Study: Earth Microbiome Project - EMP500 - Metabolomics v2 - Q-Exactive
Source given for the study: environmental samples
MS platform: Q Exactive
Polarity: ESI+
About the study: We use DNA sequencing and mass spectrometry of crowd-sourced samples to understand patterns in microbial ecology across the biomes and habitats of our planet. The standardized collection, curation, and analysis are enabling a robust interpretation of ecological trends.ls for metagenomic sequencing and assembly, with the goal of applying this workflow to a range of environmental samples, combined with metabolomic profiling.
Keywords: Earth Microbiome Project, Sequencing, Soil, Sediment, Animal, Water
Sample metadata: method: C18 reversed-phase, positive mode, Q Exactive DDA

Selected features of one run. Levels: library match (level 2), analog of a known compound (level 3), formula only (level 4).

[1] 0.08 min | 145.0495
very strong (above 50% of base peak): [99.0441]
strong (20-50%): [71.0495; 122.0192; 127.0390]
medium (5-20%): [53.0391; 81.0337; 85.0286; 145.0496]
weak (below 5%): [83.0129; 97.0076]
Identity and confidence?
The ion is C6H9O4+.
Fragment ions: m/z 145.0496 C6H9O4+ precursor | m/z 127.0390 C6H7O3+ | m/z 99.0441 C5H7O2+ | m/z 85.0286 C4H5O2+ | m/z 83.0129 C4H3O2+ | m/z 81.0337 C5H5O+ | m/z 71.0495 C4H7O+ | m/z 53.0391 C4H5+

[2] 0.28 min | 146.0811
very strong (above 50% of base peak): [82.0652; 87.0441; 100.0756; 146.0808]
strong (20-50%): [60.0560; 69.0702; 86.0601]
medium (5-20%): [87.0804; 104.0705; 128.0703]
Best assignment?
C6H12NO3+; most likely C6H11NO3 as [M+H]+. No structure assigned.
Ranked candidates for C6H11NO3 [M+H]+: O=C(O)C1CCC(O)CN1 0.10 | O=C(O)C1CC(O)CCN1 0.07 | other 0.83
Fragment ions: m/z 146.0808 C6H12NO3+ precursor | m/z 128.0703 C6H10NO2+ | m/z 104.0705 C4H10NO2+ | m/z 100.0756 C5H10NO+ | m/z 87.0804 C5H11O+ | m/z 87.0441 C4H7O2+ | m/z 86.0601 C4H8NO+ | m/z 82.0652 C5H8N+ | m/z 69.0702 C5H9+

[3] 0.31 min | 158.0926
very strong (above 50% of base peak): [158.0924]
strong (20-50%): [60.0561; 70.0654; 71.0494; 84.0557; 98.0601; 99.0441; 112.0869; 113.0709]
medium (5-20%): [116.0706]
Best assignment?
The ion is C6H12N3O2+.
Fragment ions: m/z 158.0924 C6H12N3O2+ precursor | m/z 116.0706 C5H10NO2+ | m/z 113.0709 C5H9N2O+ | m/z 112.0869 C5H10N3+ | m/z 99.0441 C5H7O2+ | m/z 98.0601 C5H8NO+ | m/z 84.0557 C3H6N3+ | m/z 71.0494 C4H7O+ | m/z 70.0654 C4H8N+

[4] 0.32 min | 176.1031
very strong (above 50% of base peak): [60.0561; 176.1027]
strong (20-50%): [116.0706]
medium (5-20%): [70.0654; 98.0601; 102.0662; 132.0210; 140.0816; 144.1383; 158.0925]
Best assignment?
C6H14N3O3+; most likely C6H13N3O3 as [M+H]+. No structure assigned.
Fragment ions: m/z 176.1027 C6H14N3O3+ precursor | m/z 158.0925 C6H12N3O2+ | m/z 140.0816 C6H10N3O+ | m/z 116.0706 C5H10NO2+ | m/z 102.0662 C3H8N3O+ | m/z 98.0601 C5H8NO+ | m/z 70.0654 C4H8N+

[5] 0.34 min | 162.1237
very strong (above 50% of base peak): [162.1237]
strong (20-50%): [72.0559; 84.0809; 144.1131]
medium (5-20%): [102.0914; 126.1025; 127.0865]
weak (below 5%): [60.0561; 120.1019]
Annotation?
C6H16N3O2+; most likely C6H15N3O2 as [M+H]+. No structure assigned.
Fragment ions: m/z 162.1237 C6H16N3O2+ precursor | m/z 144.1131 C6H14N3O+ | m/z 127.0865 C6H11N2O+ | m/z 126.1025 C6H12N3+ | m/z 120.1019 C5H14NO2+ | m/z 102.0914 C5H12NO+ | m/z 84.0809 C5H10N+

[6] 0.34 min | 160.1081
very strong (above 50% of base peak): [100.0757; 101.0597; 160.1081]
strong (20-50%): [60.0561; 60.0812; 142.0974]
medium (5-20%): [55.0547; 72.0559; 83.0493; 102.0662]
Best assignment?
C6H14N3O2+; most likely C6H13N3O2 as [M+H]+. No structure assigned.
Ranked candidates for C6H13N3O2 [M+H]+: delta-guanidinovaleric acid, N=C(N)NCCCCC(=O)O 0.20 | other 0.80
Fragment ions: m/z 160.1081 C6H14N3O2+ precursor | m/z 142.0974 C6H12N3O+ | m/z 102.0662 C3H8N3O+ | m/z 101.0597 C5H9O2+ | m/z 100.0757 C5H10NO+ | m/z 83.0493 C5H7O+ | m/z 60.0812 C3H10N+ | m/z 55.0547 C4H7+

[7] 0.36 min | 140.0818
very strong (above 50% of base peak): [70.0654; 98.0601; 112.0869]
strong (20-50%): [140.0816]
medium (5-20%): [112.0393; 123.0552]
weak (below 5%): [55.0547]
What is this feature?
The ion is C6H10N3O+.
Fragment ions: m/z 140.0816 C6H10N3O+ precursor | m/z 123.0552 C6H7N2O+ | m/z 112.0869 C5H10N3+ | m/z 98.0601 C5H8NO+ | m/z 70.0654 C4H8N+

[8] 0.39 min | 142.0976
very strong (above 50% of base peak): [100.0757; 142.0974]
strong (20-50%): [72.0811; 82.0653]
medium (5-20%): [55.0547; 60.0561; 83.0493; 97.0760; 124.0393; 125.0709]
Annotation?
The ion is C6H12N3O+.
Fragment ions: m/z 142.0974 C6H12N3O+ precursor | m/z 125.0709 C6H9N2O+ | m/z 100.0757 C5H10NO+ | m/z 97.0760 C5H9N2+ | m/z 83.0493 C5H7O+ | m/z 82.0653 C5H8N+ | m/z 72.0811 C4H10N+ | m/z 55.0547 C4H7+

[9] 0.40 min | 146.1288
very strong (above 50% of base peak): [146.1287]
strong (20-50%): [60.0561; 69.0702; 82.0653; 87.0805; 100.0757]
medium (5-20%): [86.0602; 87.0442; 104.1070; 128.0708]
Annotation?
C6H16N3O+; most likely C6H15N3O as [M+H]+. No structure assigned.
Fragment ions: m/z 146.1287 C6H16N3O+ precursor | m/z 104.1070 C5H14NO+ | m/z 100.0757 C5H10NO+ | m/z 87.0805 C5H11O+ | m/z 86.0602 C4H8NO+ | m/z 82.0653 C5H8N+ | m/z 69.0702 C5H9+

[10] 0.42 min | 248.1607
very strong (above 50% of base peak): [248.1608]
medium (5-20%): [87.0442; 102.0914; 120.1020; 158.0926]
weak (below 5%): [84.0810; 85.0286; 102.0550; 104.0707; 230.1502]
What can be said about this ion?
Tentative composition C10H22N3O4+.
Fragment ions: m/z 248.1608 C10H22N3O4+ precursor | m/z 230.1502 C10H20N3O3+ | m/z 158.0926 C6H12N3O2+ | m/z 120.1020 C5H14NO2+ | m/z 104.0707 C4H10NO2+ | m/z 102.0914 C5H12NO+ | m/z 102.0550 C4H8NO2+ | m/z 87.0442 C4H7O2+ | m/z 85.0286 C4H5O2+ | m/z 84.0810 C5H10N+

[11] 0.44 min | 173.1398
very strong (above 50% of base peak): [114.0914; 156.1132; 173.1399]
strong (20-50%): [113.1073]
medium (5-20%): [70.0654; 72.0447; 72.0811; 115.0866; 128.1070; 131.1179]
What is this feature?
Formula C7H16N4O, ion [M+H]+. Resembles Acetylagmatine (CC(=O)NCCCCN=C(N)N) but not peak for peak; possibly an isomer.
Fragment ions: m/z 173.1399 C7H17N4O+ precursor | m/z 156.1132 C7H14N3O+ | m/z 131.1179 C6H15N2O+ | m/z 115.0866 C5H11N2O+ | m/z 114.0914 C6H12NO+ | m/z 113.1073 C6H13N2+

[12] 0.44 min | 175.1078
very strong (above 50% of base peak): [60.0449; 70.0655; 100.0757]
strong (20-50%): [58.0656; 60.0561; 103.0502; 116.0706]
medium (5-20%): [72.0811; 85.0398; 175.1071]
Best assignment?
C7H15N2O3+; most likely C7H14N2O3 as [M+H]+. No structure assigned.
Fragment ions: m/z 175.1071 C7H15N2O3+ precursor | m/z 116.0706 C5H10NO2+ | m/z 103.0502 C3H7N2O2+ | m/z 100.0757 C5H10NO+ | m/z 85.0398 C3H5N2O+ | m/z 72.0811 C4H10N+ | m/z 70.0655 C4H8N+ | m/z 60.0449 C2H6NO+ | m/z 58.0656 C3H8N+

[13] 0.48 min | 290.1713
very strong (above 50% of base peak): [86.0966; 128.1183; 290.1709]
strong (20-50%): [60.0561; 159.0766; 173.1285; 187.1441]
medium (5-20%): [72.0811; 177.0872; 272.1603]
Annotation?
C12H24N3O5+; most likely C12H23N3O5 as [M+H]+. No structure assigned.
Fragment ions: m/z 290.1709 C12H24N3O5+ precursor | m/z 272.1603 C12H22N3O4+ | m/z 187.1441 C9H19N2O2+ | m/z 177.0872 C6H13N2O4+ | m/z 173.1285 C8H17N2O2+ | m/z 159.0766 C6H11N2O3+ | m/z 128.1183 C6H14N3+ | m/z 86.0966 C5H12N+ | m/z 72.0811 C4H10N+

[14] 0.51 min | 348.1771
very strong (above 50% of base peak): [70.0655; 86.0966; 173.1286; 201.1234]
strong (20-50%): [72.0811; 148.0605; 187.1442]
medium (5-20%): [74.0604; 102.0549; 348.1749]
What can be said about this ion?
C14H26N3O7+; most likely C14H25N3O7 as [M+H]+. No structure assigned. Class: Polypeptides.
Ranked candidates for C14H25N3O7 [M+H]+: Leu-Ser-Glu, CC(C)CC(N)C(=O)NC(CO)C(=O)NC(CCC(=O)O)C(=O)O 0.14 | other 0.86
Fragment ions: m/z 348.1749 C14H26N3O7+ precursor | m/z 201.1234 C9H17N2O3+ | m/z 187.1442 C9H19N2O2+ | m/z 173.1286 C8H17N2O2+ | m/z 148.0605 C5H10NO4+ | m/z 102.0549 C4H8NO2+ | m/z 86.0966 C5H12N+ | m/z 74.0604 C3H8NO+ | m/z 72.0811 C4H10N+ | m/z 70.0655 C4H8N+

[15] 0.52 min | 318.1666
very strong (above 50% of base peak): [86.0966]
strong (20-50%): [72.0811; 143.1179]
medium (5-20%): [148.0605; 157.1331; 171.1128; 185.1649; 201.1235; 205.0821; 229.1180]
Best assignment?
C13H24N3O6+; most likely C13H23N3O6 as [M+H]+. No structure assigned.
Fragment ions: m/z 229.1180 C10H17N2O4+ | m/z 205.0821 C7H13N2O5+ | m/z 201.1235 C9H17N2O3+ | m/z 185.1649 C10H21N2O+ | m/z 171.1128 C8H15N2O2+ | m/z 157.1331 C8H17N2O+ | m/z 148.0605 C5H10NO4+ | m/z 143.1179 C7H15N2O+ | m/z 86.0966 C5H12N+ | m/z 72.0811 C4H10N+

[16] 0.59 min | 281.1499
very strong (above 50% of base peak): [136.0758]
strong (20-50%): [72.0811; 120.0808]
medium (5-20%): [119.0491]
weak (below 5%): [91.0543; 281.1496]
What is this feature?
C14H20N2O4, seen as [M+H]+. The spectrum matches Tyrosyl-Valine, CC(C)C(NC(=O)C(N)Cc1ccc(O)cc1)C(=O)O (MSI level 2).
Fragment ions: m/z 281.1496 C14H21N2O4+ precursor | m/z 136.0758 C8H10NO+ tyrosine immonium | m/z 119.0491 C8H7O+ | m/z 91.0543 C7H7+ benzyl/tropylium | m/z 72.0811 C4H10N+ valine immonium

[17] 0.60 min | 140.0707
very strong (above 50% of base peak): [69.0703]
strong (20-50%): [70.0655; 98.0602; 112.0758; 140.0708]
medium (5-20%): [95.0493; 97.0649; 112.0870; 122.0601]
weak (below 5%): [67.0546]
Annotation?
The ion is C7H10NO2+.
Fragment ions: m/z 140.0708 C7H10NO2+ precursor | m/z 122.0601 C7H8NO+ | m/z 112.0758 C6H10NO+ | m/z 98.0602 C5H8NO+ | m/z 97.0649 C6H9O+ | m/z 95.0493 C6H7O+ | m/z 70.0655 C4H8N+ | m/z 69.0703 C5H9+ | m/z 67.0546 C5H7+

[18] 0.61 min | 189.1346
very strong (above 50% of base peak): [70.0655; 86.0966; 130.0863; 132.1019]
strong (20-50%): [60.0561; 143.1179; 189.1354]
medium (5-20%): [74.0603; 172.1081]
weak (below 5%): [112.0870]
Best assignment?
The ion is C7H17N4O2+. Class: Carboxylic acids and derivatives.
Fragment ions: m/z 189.1354 C7H17N4O2+ precursor | m/z 172.1081 C7H14N3O2+ | m/z 132.1019 C6H14NO2+ | m/z 130.0863 C6H12NO2+ | m/z 112.0870 C5H10N3+ | m/z 86.0966 C5H12N+ | m/z 74.0603 C3H8NO+ | m/z 70.0655 C4H8N+

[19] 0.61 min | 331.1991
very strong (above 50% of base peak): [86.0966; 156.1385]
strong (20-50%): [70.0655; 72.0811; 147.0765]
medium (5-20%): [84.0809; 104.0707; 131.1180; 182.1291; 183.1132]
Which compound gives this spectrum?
C14H27N4O5+; most likely C14H26N4O5 as [M+H]+. No structure assigned.
Fragment ions: m/z 183.1132 C9H15N2O2+ | m/z 182.1291 C9H16N3O+ | m/z 156.1385 C9H18NO+ | m/z 147.0765 C5H11N2O3+ | m/z 131.1180 C6H15N2O+ | m/z 104.0707 C4H10NO2+ | m/z 86.0966 C5H12N+ | m/z 84.0809 C5H10N+ | m/z 72.0811 C4H10N+ | m/z 70.0655 C4H8N+

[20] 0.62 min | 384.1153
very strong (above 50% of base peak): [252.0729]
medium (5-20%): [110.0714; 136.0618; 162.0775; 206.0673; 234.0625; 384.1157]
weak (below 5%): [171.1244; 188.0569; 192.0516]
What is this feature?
Tentative: S-N6-succinyladenosine (C14H17N5O8, [M+H]+), O=C(O)CC(Nc1ncnc2c1ncn2C1OC(CO)C(O)C1O)C(=O)O, or a close isomer.
Fragment ions: m/z 384.1157 C14H18N5O8+ precursor | m/z 252.0729 C9H10N5O4+ | m/z 234.0625 C9H8N5O3+ | m/z 206.0673 C8H8N5O2+ | m/z 192.0516 C7H6N5O2+ | m/z 188.0569 C8H6N5O+ | m/z 162.0775 C7H8N5+ | m/z 136.0618 C5H6N5+
